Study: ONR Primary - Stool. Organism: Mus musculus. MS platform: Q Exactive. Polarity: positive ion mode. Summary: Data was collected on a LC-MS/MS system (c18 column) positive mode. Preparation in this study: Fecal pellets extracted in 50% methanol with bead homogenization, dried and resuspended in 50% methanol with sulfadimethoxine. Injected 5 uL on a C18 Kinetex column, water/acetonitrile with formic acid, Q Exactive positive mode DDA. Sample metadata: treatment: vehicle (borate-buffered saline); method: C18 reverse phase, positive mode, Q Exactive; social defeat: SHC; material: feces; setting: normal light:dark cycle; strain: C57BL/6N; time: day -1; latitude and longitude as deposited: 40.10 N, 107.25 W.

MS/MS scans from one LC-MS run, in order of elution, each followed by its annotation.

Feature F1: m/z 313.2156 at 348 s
0-15%: 159.1165 [C12H15+],81.0697 [C6H9+],307.9182,203.1780,199.1491 [C15H19+] | 15-50%: 171.1171 [C13H15+],119.0855 [C9H11+] | 50-100%: 313.2145 [C21H29O2+ precursor]
Ion formula C21H29O2+; adduct and structure open.
Ranked candidates: CCC#CC12CCC(=O)C=C1C1(C)CCC(=O)C(C)(C)C1CC2 as [M+H]+: 14%; CC1=CC2=CCC3C(C(O)CC4(C)C(=O)C5CC5C34)C2(C)CC1 as [M+H]+: 5%; COC(=O)C=C(C)CCC1C(C)=CC(O)C2C(C)(C=O)CCCC12C as [M+H-2H2O]+: 3%; something else: 78%

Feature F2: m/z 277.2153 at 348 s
0-15%: 149.1326 [C11H17+],133.1011 [C10H13+],91.0542 [C7H7+],147.1169 [C11H15+] | 15-50%: 93.0699 [C7H9+],107.0856 [C8H11+],81.0701 [C6H9+],67.0545 [C5H7+],79.0544 [C6H7+],95.0856 [C7H11+],137.0600 [C8H9O2+] | 50-100%: 277.2160 [C18H29O2+ precursor],121.1012 [C9H13+],135.1168 [C10H15+]
Ion formula C18H29O2+; adduct and structure open. Likely class: Fatty Acyls.

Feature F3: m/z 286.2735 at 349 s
0-15%: 240.2691 [C16H34N+],57.0704 [C4H9+],71.0859 [C5H11+],95.0856 [C7H11+],83.0855 [C6H11+],69.0702 [C5H9+],109.1014 [C8H13+],269.2652,81.0703 [C6H9+] | 15-50%: 256.2637 [C16H34NO+],268.2628 [C17H34NO+],60.0448 [C2H6NO+],56.0500 [C3H6N+] | 50-100%: 286.2742 [C17H36NO2+ precursor]
Ion formula C17H36NO2+; adduct and structure open. Likely class: Organooxygen compounds.

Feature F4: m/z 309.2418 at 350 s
15-50%: 81.0701 [C6H9+],95.0857 [C7H11+],151.1120 [C10H15O+],93.0699 [C7H9+],67.0546 [C5H7+],147.1167 [C11H15+],83.0857 [C6H11+],107.0855 [C8H11+],259.2064 [C18H27O+],133.1011 [C10H13+] | 50-100%: 277.2162 [C18H29O2+],309.2414 [C19H33O3+ precursor],135.1167 [C10H15+],121.1011 [C9H13+]
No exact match. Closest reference: FA 18:1;O methyl ester ([M+H-H2O]+ 295.2632), shifted by +13.9793 (+O -H2). That gives C19H33O3+. Suggests CH2 oxidized to a carbonyl. The link is tentative.

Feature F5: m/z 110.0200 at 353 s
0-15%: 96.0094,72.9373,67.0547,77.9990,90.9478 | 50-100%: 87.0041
Unassigned.

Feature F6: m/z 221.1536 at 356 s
0-15%: 153.0911 [C9H13O2+],165.0916 [C10H13O2+],138.9588,123.1169 [C9H15+],175.1483 [C13H19+],69.0702 [C5H9+],147.1165 [C11H15+],95.0856 [C7H11+],81.0701 [C6H9+],113.9637 | 15-50%: 156.9696,139.0754 [C8H11O2+] | 50-100%: 221.1538 [C14H21O2+ precursor],109.1012 [C8H13+]
Ion formula C14H21O2+; adduct and structure open.

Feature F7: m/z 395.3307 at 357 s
15-50%: 187.1483 [C14H19+],95.0856 [C7H11+],107.0856 [C8H11+],119.0855 [C9H11+],161.1327 [C12H17+],145.1015 [C11H13+],149.1328 [C11H17+],133.1013 [C10H13+],189.1641 [C14H21+],147.1169 [C11H15+],121.1012 [C9H13+],201.1636 [C15H21+] | 50-100%: 395.3314 [C28H43O+ precursor],173.1326 [C13H17+]
Ion formula C28H43O+; adduct and structure open.

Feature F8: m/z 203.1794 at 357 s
0-15%: 111.9686,93.0702 [C7H9+],175.1485 [C13H19+] | 15-50%: 147.1169 [C11H15+],95.0857 [C7H11+],107.0856 [C8H11+],133.1010 [C10H13+],119.0856 [C9H11+],109.1013 [C8H13+],81.0700 [C6H9+],161.1327 [C12H17+],105.0701 [C8H9+],121.1013 [C9H13+] | 50-100%: 203.1798 [C15H23+ precursor]
Ion formula C15H23+; adduct and structure open.

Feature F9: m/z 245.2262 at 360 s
0-15%: 105.0700 [C8H9+],163.1483 [C12H19+] | 15-50%: 133.1013 [C10H13+],95.0857 [C7H11+],161.1332 [C12H17+],81.0701 [C6H9+],175.1483 [C13H19+],93.0701 [C7H9+],121.1012 [C9H13+],107.0855 [C8H11+],147.1166 [C11H15+],109.1013 [C8H13+],149.1324 [C11H17+] | 50-100%: 245.2261 [C18H29+ precursor]
Ion formula C18H29+; adduct and structure open.

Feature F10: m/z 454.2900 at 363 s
0-15%: 71.0858 [C5H11+],81.0699 [C6H9+],109.1009 [C8H13+],85.1013 [C6H13+],57.0340 [C3H5O+],83.0858 [C6H11+],314.2761,69.0702,257.2476,89.9987,67.8944 | 15-50%: 57.0703 [C4H9+],95.0860 [C7H11+] | 50-100%: 313.2733 [C19H37O3+]
Lipid: LPE 16:0 (C21H44NO7P, [M+H]+). The spectrum gives chain length, not branching or attachment site.

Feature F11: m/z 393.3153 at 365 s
15-50%: 375.3054 [C28H39+],253.1950 [C19H25+],109.1011 [C8H13+],163.1481 [C12H19+],107.0855 [C8H11+],293.2266 [C22H29+],121.1012 [C9H13+],147.1168 [C11H15+],149.1324 [C11H17+],145.1015 [C11H13+],95.0854 [C7H11+],267.2099 [C20H27+],81.0701 [C6H9+] | 50-100%: 393.3148 [C28H41O+ precursor]
Ion formula C28H41O+; adduct and structure open.

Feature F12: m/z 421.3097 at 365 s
15-50%: 95.0854 [C7H11+],145.1010 [C11H13+],119.0857 [C9H11+],121.1013 [C9H13+],175.1479 [C13H19+],173.1323 [C13H17+],161.1325 [C12H17+],201.1633 [C15H21+],199.1480 [C15H19+],107.0855 [C8H11+],109.1012 [C8H13+] | 50-100%: 421.3100 [C29H41O2+ precursor],185.1324 [C14H17+],187.1481 [C14H19+]
Ion formula C29H41O2+; adduct and structure open.

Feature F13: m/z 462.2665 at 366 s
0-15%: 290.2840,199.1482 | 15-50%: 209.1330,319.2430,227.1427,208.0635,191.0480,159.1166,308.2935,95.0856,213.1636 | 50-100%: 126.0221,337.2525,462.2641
Unknown.

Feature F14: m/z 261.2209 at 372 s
0-15%: 145.1010 [C11H13+],149.1326 [C11H17+] | 15-50%: 121.1011 [C9H13+],135.1168 [C10H15+],243.2103 [C18H27+],81.0701 [C6H9+],93.0698 [C7H9+],95.0854 [C7H11+],161.1329 [C12H17+],67.0546 [C5H7+],107.0856 [C8H11+],147.1167 [C11H15+],79.0545 [C6H7+] | 50-100%: 261.2210 [C18H29O+ precursor]
Ion formula C18H29O+; adduct and structure open.

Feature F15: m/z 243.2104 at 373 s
0-15%: 135.1170 [C10H15+],131.0855 [C10H11+],133.1011 [C10H13+],109.1014 [C8H13+],159.1168 [C12H15+],187.1477 [C14H19+],119.0859 [C9H11+],145.1014 [C11H13+],95.0855 [C7H11+] | 15-50%: 147.1167 [C11H15+],161.1330 [C12H17+],173.1330 [C13H17+],121.1013 [C9H13+] | 50-100%: 243.2106 [C18H27+ precursor]
Ion formula C18H27+; adduct and structure open.

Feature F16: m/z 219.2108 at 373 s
0-15%: 123.1167 [C9H15+] | 15-50%: 135.1167 [C10H15+],121.1011 [C9H13+],149.1325 [C11H17+],107.0855 [C8H11+],81.0699 [C6H9+],93.0700 [C7H9+],95.0856 [C7H11+],163.1483 [C12H19+],67.0545 [C5H7+],109.1012 [C8H13+],69.0701 [C5H9+],79.0543 [C6H7+] | 50-100%: 219.2108 [C16H27+ precursor]
Ion formula C16H27+; adduct and structure open.

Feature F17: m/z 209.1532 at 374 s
0-15%: 81.0702 [C6H9+],149.1326 [C11H17+],67.0545 [C5H7+],93.0700 [C7H9+],125.0968 [C8H13O+],109.9339,59.9963 | 15-50%: 95.0856 [C7H11+] | 50-100%: 209.1533 [C13H21O2+ precursor]
Ion formula C13H21O2+; adduct and structure open.
Ranked candidates for C13H20O2 [M+H]+: Isobornyl acrylate, C=CC(=O)OC1CC2CCC1(C)C2(C)C: 7%; 9-tricyclo[5.2.2.01,6]undecanyl acetate, CC(=O)OC1CC2CCC13CCCCC23: 3%; something else: 90%

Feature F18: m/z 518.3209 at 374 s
0-15%: 313.2719,518.3238 [C24H50NNaO7P+ precursor],367.3991,120.0747,353.6896,337.0989,109.1008 [C8H13+],85.0971,53.9500 | 15-50%: 459.2469 [C21H41NaO7P+],86.0965 [C5H12N+],146.9820 [C2H5NaO4P+] | 50-100%: 104.1070 [C5H14NO+]
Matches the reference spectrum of LPC 16:0: C24H50NO7P, ion [M+Na]+. (lysophosphatidylcholine)

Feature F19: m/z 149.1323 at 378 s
0-15%: 79.0545 [C6H7+],121.0283,91.0543 [C7H7+],105.0335,105.0695 [C8H9+],91.9137,103.0235,52.9040 | 15-50%: 121.1010 [C9H13+],81.0702 [C6H9+] | 50-100%: 149.1326 [C11H17+ precursor],93.0700 [C7H9+],107.0854 [C8H11+]
Ion formula C11H17+; adduct and structure open.

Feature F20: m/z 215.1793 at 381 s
0-15%: 145.1011 [C11H13+],119.0855 [C9H11+],133.1007 [C10H13+],107.0855 [C8H11+],131.0857 [C10H11+],121.1012 [C9H13+],84.9599,95.0854 [C7H11+],171.1185,81.0701 [C6H9+],187.1487 [C14H19+] | 15-50%: 173.1326 [C13H17+],159.1172 [C12H15+] | 50-100%: 215.1794 [C16H23+ precursor]
Ion formula C16H23+; adduct and structure open.

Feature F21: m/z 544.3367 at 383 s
0-15%: 86.0964 [C5H12N+],544.3407 [C26H52NNaO7P+ precursor],339.2903 [C21H39O3+] | 15-50%: 485.2633 [C23H43NaO7P+],146.9819 [C2H5NaO4P+] | 50-100%: 104.1069 [C5H14NO+]
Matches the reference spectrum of LPC 18:1: C26H52NO7P, ion [M+Na]+. Double-bond position and branching are not determined. Belongs to lysophosphatidylcholine.

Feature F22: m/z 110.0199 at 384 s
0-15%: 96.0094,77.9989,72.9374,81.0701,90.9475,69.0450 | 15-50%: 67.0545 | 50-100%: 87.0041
Unassigned.

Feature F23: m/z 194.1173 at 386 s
0-15%: 175.1482,95.0855 [C7H11+],176.1512,119.0854 [C9H11+],133.1010 [C10H13+],81.0699 [C6H9+],109.1009 [C8H13+],135.1167 [C10H15+],189.0430,105.0698 [C8H9+],149.1329 | 15-50%: 58.0656 [C3H8N+] | 50-100%: 194.1175 [C11H16NO2+ precursor],135.0440 [C8H7O2+]
Ion formula C11H16NO2+; adduct and structure open.
Ranked candidates for C11H16NO2 [M]+: (4-carboxyphenyl)methyl-trimethylazanium, C[N+](C)(C)Cc1ccc(C(=O)O)cc1: 30%; something else: 70%

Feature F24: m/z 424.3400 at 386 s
0-15%: 60.0812 [C3H10N+],69.0703 [C5H9+],81.0700 [C6H9+],95.0855 [C7H11+],83.0856 [C6H11+],55.0547 [C4H7+],109.1012 [C8H13+],161.1325 [C12H17+],97.1015,133.1012,144.1022,107.0853 | 15-50%: 424.3411 [C25H46NO4+ precursor] | 50-100%: 85.0285 [C4H5O2+]
Ion formula C25H46NO4+; adduct and structure open. Likely class: Fatty Acyls.

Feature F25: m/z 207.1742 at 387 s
0-15%: 149.1324 [C11H17+] | 15-50%: 95.0855 [C7H11+],133.1009 [C10H13+],109.1012 [C8H13+],81.0701 [C6H9+],121.1012 [C9H13+],119.0855 [C9H11+],93.0699 [C7H9+],161.1324 [C12H17+],107.0856 [C8H11+],147.1167 [C11H15+],123.1168 [C9H15+] | 50-100%: 207.1745 [C14H23O+ precursor],189.1637 [C14H21+]
Ion formula C14H23O+; adduct and structure open.

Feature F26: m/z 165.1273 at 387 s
0-15%: 107.0857 [C8H11+],91.0544 [C7H7+],93.0699 [C7H9+],148.0872 | 15-50%: 67.0546 [C5H7+],95.0856 [C7H11+],142.9669,121.1010 [C9H13+],105.0700 [C8H9+],119.0855 [C9H11+],109.1012 [C8H13+] | 50-100%: 165.1274 [C11H17O+ precursor],147.1168 [C11H15+],81.0701 [C6H9+]
Ion formula C11H17O+; adduct and structure open. Likely class: Organooxygen compounds.

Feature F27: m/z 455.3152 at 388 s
0-15%: 187.1476 [C14H19+],145.1013 [C11H13+],95.0853 [C7H11+],437.3032,161.1317 [C12H17+],107.0854 [C8H11+],119.0853 [C9H11+],173.1320 [C13H17+],199.1481 [C15H19+] | 15-50%: 83.0493 [C5H7O+],409.3108 [C28H41O2+],185.1327 [C14H17+],55.0547 [C4H7+] | 50-100%: 149.0962 [C10H13O+]
Ion formula C29H43O4+; adduct and structure open.

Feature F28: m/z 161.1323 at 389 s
0-15%: 81.0701 [C6H9+],67.0544 [C5H7+],111.9684,119.9564,67.0249,79.0542 [C6H7+] | 15-50%: 119.0856 [C9H11+],105.0698 [C8H9+],133.1012 [C10H13+],91.0544 [C7H7+] | 50-100%: 161.1326 [C12H17+ precursor]
Ion formula C12H17+; adduct and structure open.

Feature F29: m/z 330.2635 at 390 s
0-15%: 121.1008 [C9H13+],69.0702 [C5H9+],135.1170 [C10H15+],97.1013 [C7H13+],219.2106 [C16H27+],83.0857 [C6H11+],95.0853 [C7H11+],81.0700 [C6H9+],67.0546 [C5H7+],57.0704 [C4H9+],137.1321 [C10H17+],149.1328 [C11H17+] | 15-50%: 312.2520 | 50-100%: 76.0396 [C2H6NO2+]
3-hydroxyhexadecanoyl glycine, C18H35NO4, [M+H]+, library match (level 2). SMILES CCCCCCCCCCCCCC(O)CC(=O)NCC(=O)O The spectrum does not place double bonds or branches. Class: Organic acids and derivatives / Carboxylic acids and derivatives.

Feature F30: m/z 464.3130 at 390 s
0-15%: 84.0809 [C5H10N+],293.3042,81.0701 [C6H9+],95.0856 [C7H11+],67.0548 [C5H7+],109.1017 [C8H13+],390.2806,218.0567,83.0859 [C6H11+],135.1170 | 15-50%: 464.3128 [C23H47NO6P+ precursor],446.3036 [C23H45NO5P+] | 50-100%: 292.2996 [C20H38N+],310.3104 [C20H40NO+]
Likely formula C23H46NO6P ([M+H]+, ion C23H47NO6P+). Likely class: Glycerophospholipids.
Ranked candidates for C23H46NO6P [M+H]+: CCCCCC=CCC=CCCCCCCCCNCCOP(=O)(O)OCC(O)CO (in silico): 13%; something else: 87%

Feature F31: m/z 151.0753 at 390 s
0-15%: 67.0545 [C5H7+],105.0699 [C8H9+],93.0699 [C7H9+],69.0338 [C4H5O+],108.0570,81.0700 [C6H9+],124.0840,55.0548 [C4H7+] | 15-50%: 123.0804 [C8H11O+],95.0855 [C7H11+] | 50-100%: 151.0754 [C9H11O2+ precursor]
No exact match. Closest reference: 4-Methylcatechol, Cc1ccc(O)c(O)c1 ([M+H]+ 125.0597), shifted by +26.0157 (+C2H2). Formula C9H10O2, [M+H]+. Suggests C2H2 more (two carbons and a double bond). The scaffold is a hypothesis.

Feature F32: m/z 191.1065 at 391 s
0-15%: 163.1119 [C11H15O+],176.0832 [C11H12O2+•],145.1017 [C11H13+],111.0440 [C6H7O2+],135.1166 [C10H15+],149.0955 [C10H13O+],107.0856 [C8H11+],69.0337 [C4H5O+],83.0850 [C6H11+] | 15-50%: 135.0802 [C9H11O+],173.0961 [C12H13O+] | 50-100%: 191.1066 [C12H15O2+ precursor]
Ion formula C12H15O2+; adduct and structure open.

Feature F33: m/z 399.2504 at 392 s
0-15%: 399.2512 [C18H40O7P+ precursor],59.0496 [C3H7O+],124.9998 [C2H6O4P+],85.0289,158.7983,101.1174 | 15-50%: 101.0961 [C6H13O+ (*CCOCCCC)],55.0548 [C4H7+],83.0856 [C6H11+],299.1616 [C12H28O6P+ (*OP(=O)(OCCOCCCC)OCCOCCCC)],98.9843 [H4O4P+],143.0108 [C2H8O5P+] | 50-100%: 199.0731 [C6H16O5P+],57.0704 [C4H9+ (*CCCC)]
Best structure, with high confidence: Tri(butoxyethyl)phosphate, CCCCOCCOP(=O)(OCCOCCCC)OCCOCCCC (C18H39O7P, [M+H]+). Likely class: Organic phosphoric acids and derivatives.
Ranked candidates for C18H39O7P [M+H]+: Tri(butoxyethyl)phosphate, CCCCOCCOP(=O)(OCCOCCCC)OCCOCCCC: 97%; something else: 3%
